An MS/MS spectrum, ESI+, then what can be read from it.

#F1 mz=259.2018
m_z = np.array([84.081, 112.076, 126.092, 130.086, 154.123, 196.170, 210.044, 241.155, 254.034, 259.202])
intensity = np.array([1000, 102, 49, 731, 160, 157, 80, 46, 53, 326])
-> Ion C13H27N2O3+, likely [M+H]+ of C13H26N2O3; structure open. Class: Carboxylic acids and derivatives. Observed at 1.4 min.
Peaks: 84.081 C5H10N+ (C8H17NO3 lost); 112.076 C6H10NO+ (C7H17NO2 lost); 126.092 C7H12NO+ (C6H15NO2 lost); 130.086 C6H12NO2+ (C7H15NO lost); 154.123 C9H16NO+ (C4H11NO2 lost); 196.170 C12H22NO+ (CH5NO2 lost); 259.202 precursor

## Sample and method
Source: Homo sapiens
MS platform: Q Exactive
Sample metadata: extract: methanol; method: C18 positive ESI, Q Exactive; clinical group: healthy; material: urine
Study: Amerindians UrbanizationGradient
